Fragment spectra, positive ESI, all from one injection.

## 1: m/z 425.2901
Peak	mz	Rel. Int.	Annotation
1	81.070	14	C6H9+
2	83.049	8	C5H7O+
3	85.065	6	C5H9O+
4	93.070	13	C7H9+
5	95.049	34	C6H7O+
6	95.086	9	C7H11+
7	97.065	4
8	105.070	6	C8H9+
9	107.086	10	C8H11+
10	109.065	12	C7H9O+
11	109.101	100	C8H13+
12	111.080	4	C7H11O+
13	113.060	5	C6H9O2+
14	119.086	7	C9H11+
15	121.101	11	C9H13+
16	123.117	9	C9H15+
17	131.086	4
18	133.101	8	C10H13+
19	135.117	9	C10H15+
20	137.060	8	C8H9O2+
21	137.096	4
22	139.076	4
23	145.101	8	C11H13+
24	147.117	4
25	151.112	7	C10H15O+
26	155.070	29	C8H11O3+
27	157.101	4
28	159.117	12	C12H15+
29	161.133	4
30	177.128	5	C12H17O+
31	177.164	4
32	183.117	4
33	193.159	13	C13H21O+
34	195.138	5	C12H19O2+
35	203.107	3
36	205.123	5	C13H17O2+
Best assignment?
Likely formula C24H40O6 ([M+H]+, ion C24H41O6+). Confidence 0.95. Elutes at 577 s.

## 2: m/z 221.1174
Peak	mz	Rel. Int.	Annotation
1	81.070	10	C6H9+
2	85.029	65	C4H5O2+
3	93.070	10	C7H9+
4	95.086	11	C7H11+
5	105.070	21	C8H9+
6	107.086	15	C8H11+
7	109.065	9	C7H9O+
8	109.101	9	C8H13+
9	119.086	36	C9H11+
10	121.101	16	C9H13+
11	123.080	10	C8H11O+ loss of C5H6O2
12	133.101	61	C10H13+ loss of C3H4O3
13	135.117	10	C10H15+ loss of C3H2O3
14	137.060	20	C8H9O2+ loss of C5H8O
15	137.096	9	C9H13O+ loss of C4H4O2
16	145.101	11	C11H13+ loss of C2H4O3
17	147.080	11	C10H11O+ loss of C3H6O2
18	147.117	32	C11H15+ loss of C2H2O3
19	151.075	23	C9H11O2+ loss of C4H6O
20	157.101	11	C12H13+ loss of CH2O2 + H2O
21	159.117	9	C12H15+ loss of CH2O3
22	161.096	37	C11H13O+ loss of C2H4O2
23	161.133	100
24	163.112	14	C11H15O+ loss of C2H2O2
25	165.055	16	C9H9O3+ loss of C4H8
26	165.091	10	C10H13O2+ loss of C3H4O
27	175.112	56	C12H15O+ loss of CH2O2
28	175.148	21
29	179.107	13	C11H15O2+ loss of C2H2O
30	179.143	13
31	189.091	17	C12H13O2+ loss of CH4O
32	189.127	9
33	193.122	14	C12H17O2+ loss of CO
34	203.107	15	C13H15O2+ loss of H2O
35	203.143	18
36	221.119	69	precursor
Best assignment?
Ion formula C13H17O3+; adduct and structure open. Confidence 1.00. Elutes at 578 s.

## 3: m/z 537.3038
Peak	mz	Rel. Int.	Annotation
1	81.070	2	C6H9+
2	93.070	2
3	95.086	3	C7H11+
4	107.086	2	C8H11+
5	109.065	2	C7H9O+
6	109.102	2	C8H13+
7	119.086	3	C9H11+
8	121.101	3	C9H13+
9	123.080	3	C8H11O+
10	135.081	2
11	145.101	2
12	259.168	3	C15H24NaO2+
13	303.193	8	C17H28NaO3+
14	309.132	3	C14H22NaO6+
15	321.203	6	C17H30NaO4+
16	385.272	2
17	393.188	6	C19H30NaO7+
18	429.262	11	C24H38NaO5+
19	433.216	2
20	447.274	3	C26H39O6+ loss of CH7NaO3
21	501.288	2
22	519.293	57	C27H44NaO8+ loss of H2O
23	537.305	100	precursor
Best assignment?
Likely formula C27H46O9 ([M+Na]+, ion C27H46NaO9+). Confidence 0.98. Elutes at 579 s.

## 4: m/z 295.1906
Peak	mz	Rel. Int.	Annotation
1	81.070	5	C6H9+
2	83.049	4	C5H7O+
3	83.086	12	C6H11+
4	85.029	87	C4H5O2+
5	93.070	5	C7H9+
6	95.086	8	C7H11+
7	101.023	35	C4H5O3+
8	105.070	4
9	107.086	6	C8H11+
10	109.101	5	C8H13+
11	119.086	7	C9H11+
12	121.101	12	C9H13+
13	123.080	7	C8H11O+
14	125.096	4
15	133.101	16	C10H13+
16	135.117	4
17	137.060	9	C8H9O2+
18	137.096	6	C9H13O+
19	139.112	23	C9H15O+
20	147.117	6	C11H15+
21	157.101	5	C12H13+
22	159.117	4
23	161.096	14	C11H13O+
24	165.055	11	C9H9O3+
25	175.112	37	C12H15O+
26	179.107	11	C11H15O2+
27	193.122	32	C12H17O2+
28	195.174	5	C13H23O+
29	197.081	5	C10H13O4+ loss of C7H14
30	198.084	10
31	203.107	16
32	221.117	100	C13H17O3+ loss of C4H10O
33	239.128	20	C13H19O4+ loss of C4H8
34	249.186	7	C16H25O2+ loss of CH2O2
35	277.182	5
36	295.193	21	precursor
What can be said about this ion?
Likely formula C17H26O4 ([M+H]+, ion C17H27O4+). Confidence 0.86. Elutes at 582 s.

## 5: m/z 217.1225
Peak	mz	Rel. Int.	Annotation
1	79.054	3	C6H7+
2	81.070	3	C6H9+
3	83.086	3	C6H11+
4	91.054	3	C7H7+
5	93.070	3	C7H9+
6	95.049	17	C6H7O+
7	97.101	15	C7H13+
8	105.070	6	C8H9+
9	107.049	15	C7H7O+
10	107.086	8	C8H11+
11	111.117	3
12	119.086	5	C9H11+ loss of C5H6O2
13	125.096	21	C8H13O+ loss of C6H4O
14	131.086	6	C10H11+ loss of C4H6O2
15	133.065	6	C9H9O+ loss of C5H8O
16	133.101	4	C10H13+ loss of C4H4O2
17	135.080	31	C9H11O+ loss of C5H6O
18	143.086	8	C11H11+ loss of C3H6O2
19	145.101	4	C11H13+ loss of C3H4O2
20	147.081	11	C10H11O+ loss of C4H6O
21	153.091	4	C9H13O2+ loss of C5H4
22	156.094	3	C12H12+•
23	157.101	7	C12H13+ loss of C2H4O2
24	159.081	4	C11H11O+ loss of C3H6O
25	159.116	4	C12H15+ loss of C2H2O2
26	161.060	4	C10H9O2+ loss of C4H8
27	161.096	25	C11H13O+ loss of C3H4O
28	171.080	9	C12H11O+ loss of C2H6O
29	171.117	15	C13H15+ loss of CH2O2
30	175.112	8	C12H15O+ loss of C2H2O
31	189.091	18	C12H13O2+ loss of C2H4
32	189.127	13	C13H17O+ loss of CO
33	199.112	16	C14H15O+ loss of H2O
34	199.148	5
35	203.128	11
36	217.123	100	precursor
Annotation?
Ion formula C14H17O2+; adduct and structure open. Confidence 0.99. Elutes at 582 s.

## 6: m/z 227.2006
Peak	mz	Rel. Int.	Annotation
1	79.054	3
2	81.070	25	C6H9+
3	83.086	27	C6H11+
4	85.065	18	C5H9O+
5	93.070	14	C7H9+
6	95.085	100	C7H11+
7	97.101	11	C7H13+
8	99.080	12	C6H11O+
9	107.085	43	C8H11+
10	109.101	100	C8H13+
11	111.080	3
12	111.117	7	C8H15+
13	113.096	5	C7H13O+
14	121.101	67	C9H13+
15	123.117	46	C9H15+
16	125.096	6	C8H13O+
17	127.112	10	C8H15O+
18	135.117	57
19	139.112	6	C9H15O+ loss of C5H12O
20	149.132	56	C11H17+ loss of C3H10O2
21	151.148	78	C11H19+ loss of C3H8O2
22	153.127	6	C10H17O+ loss of C4H10O
23	165.164	3
24	167.143	3
25	186.185	14
26	191.179	66	C14H23+ loss of 2 H2O
27	227.200	8	precursor
What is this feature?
Ion formula C14H27O2+; adduct and structure open. Confidence 1.00. Elutes at 583 s.

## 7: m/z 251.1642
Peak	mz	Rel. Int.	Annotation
1	139.039	18	C7H7O3+
2	195.102	90	C11H15O3+ loss of C4H8
3	233.154	3
4	251.164	100	precursor
What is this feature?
Ion formula C15H23O3+; adduct and structure open. Likely class: Benzene and substituted derivatives. Confidence 1.00. Elutes at 585 s.

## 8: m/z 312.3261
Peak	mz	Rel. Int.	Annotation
1	81.070	2
2	85.065	2
3	95.086	3	C7H11+
4	99.080	14	C6H11O+
5	127.112	5	C8H15O+
6	155.143	57	C10H19O+
7	158.190	6	C10H24N+
8	210.121	2
9	312.326	100	precursor
Which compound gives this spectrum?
Ion formula C20H42NO+; adduct and structure open. Confidence 0.99. Elutes at 585 s.

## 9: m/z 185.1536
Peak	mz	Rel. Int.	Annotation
1	79.055	4	C6H7+
2	81.070	13	C6H9+
3	83.049	3	C5H7O+
4	83.086	21	C6H11+
5	84.960	4
6	85.065	2	C5H9O+
7	93.070	10	C7H9+ loss of C4H12O2
8	95.049	2	C6H7O+ loss of C5H14O
9	95.086	8	C7H11+ loss of C4H10O2
10	97.065	8	C6H9O+ loss of C5H12O
11	97.101	9	C7H13+ loss of C4H8O2
12	101.060	1	C5H9O2+ loss of C6H12
13	107.086	14	C8H11+ loss of C3H10O2
14	109.101	6	C8H13+ loss of C3H8O2
15	111.044	1
16	111.080	9	C7H11O+ loss of C4H10O
17	115.075	2	C6H11O2+ loss of C5H10
18	121.101	8	C9H13+ loss of C2H8O2
19	123.117	5	C9H15+ loss of C2H6O2
20	125.060	3
21	125.096	6	C8H13O+ loss of C3H8O
22	125.132	2	C9H17+ loss of C2H4O2
23	129.070	2
24	139.075	2
25	139.112	2	C9H15O+ loss of C2H6O
26	141.127	2	C9H17O+ loss of C2H4O
27	142.078	3
28	143.086	4
29	143.930	4
30	149.133	23	C11H17+ loss of 2 H2O
31	157.101	8
32	167.071	3
33	167.106	1
34	167.143	11	C11H19O+ loss of H2O
35	170.109	4
36	185.154	100	precursor
What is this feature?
Likely formula C11H20O2 ([M+H]+, ion C11H21O2+). Confidence 0.84. Elutes at 587 s.

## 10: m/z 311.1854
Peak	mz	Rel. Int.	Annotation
1	81.070	5	C6H9+
2	83.049	3
3	85.101	14	C6H13+
4	93.070	3
5	95.086	6	C7H11+
6	98.984	23
7	107.086	5	C8H11+
8	109.101	6	C8H13+
9	111.044	5	C6H7O2+
10	119.086	3
11	121.101	5	C9H13+
12	123.081	3
13	125.096	4	C8H13O+
14	133.101	3
15	135.117	3
16	140.107	5
17	141.110	4
18	143.010	11
19	145.101	4
20	149.097	4
21	153.055	9	C8H9O3+
22	153.091	5	C9H13O2+
23	163.112	3
24	181.050	5	C9H9O4+
25	181.122	5	C11H17O2+
26	187.112	3
27	191.107	6	C12H15O2+
28	209.117	100	C12H17O3+
29	237.112	72	C13H17O4+ loss of C4H10O
30	255.123	12	C13H19O5+ loss of C4H8
31	293.175	7	C17H25O4+ loss of H2O
Best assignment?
Ion formula probably C17H27O5+. Confidence 0.83. Elutes at 589 s.

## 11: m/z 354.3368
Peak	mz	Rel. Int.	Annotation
1	81.070	11	C6H9+
2	85.029	3
3	85.101	4	C6H13+
4	87.044	9	C4H7O2+
5	91.054	7	C7H7+
6	93.070	3
7	95.086	5	C7H11+
8	103.075	100	C5H11O2+
9	105.070	3
10	107.086	5	C8H11+
11	109.065	4
12	109.101	4
13	119.086	4
14	121.101	3
15	123.080	5	C8H11O+
16	127.075	12	C7H11O2+
17	133.101	5	C10H13+
18	151.112	7	C10H15O+
19	155.143	28	C10H19O+
20	169.122	97	C10H17O2+
21	186.222	4	C12H28N+
22	200.201	3
23	305.176	3
24	319.226	3
25	354.339	84	precursor
Best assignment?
Ion formula C22H44NO2+; adduct and structure open. Confidence 0.99. Elutes at 589 s.

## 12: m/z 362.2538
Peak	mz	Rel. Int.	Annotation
1	79.054	3
2	81.070	7	C6H9+
3	83.086	8	C6H11+
4	91.054	11	C7H7+
5	93.070	6	C7H9+
6	95.086	6	C7H11+
7	97.065	4
8	97.101	23	C7H13+
9	107.086	8	C8H11+
10	109.101	4
11	121.101	5	C9H13+
12	125.096	35	C8H13O+
13	135.080	5	C9H11O+
14	136.112	4
15	139.112	52	C9H15O+
16	143.107	3
17	153.091	4	C9H13O2+
18	171.102	21	C9H15O3+
19	189.112	100	C9H17O4+
20	227.201	5	C14H27O2+
21	254.248	5	C16H32NO+
22	256.263	3
23	324.363	23
24	345.205	4
Best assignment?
Likely formula C18H32O6 ([M+NH4]+, ion C18H36NO6+). Likely class: Fatty Acyls. Confidence 0.95. Elutes at 590 s.
Candidates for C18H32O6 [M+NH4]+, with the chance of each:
O=C(O)CCCCCCCCOC(=O)CCCCCCCC(=O)O (in silico), p=10%
other, p=90%

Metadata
Source given for the study: environmental samples
Mass spectrometer: Q Exactive
Sample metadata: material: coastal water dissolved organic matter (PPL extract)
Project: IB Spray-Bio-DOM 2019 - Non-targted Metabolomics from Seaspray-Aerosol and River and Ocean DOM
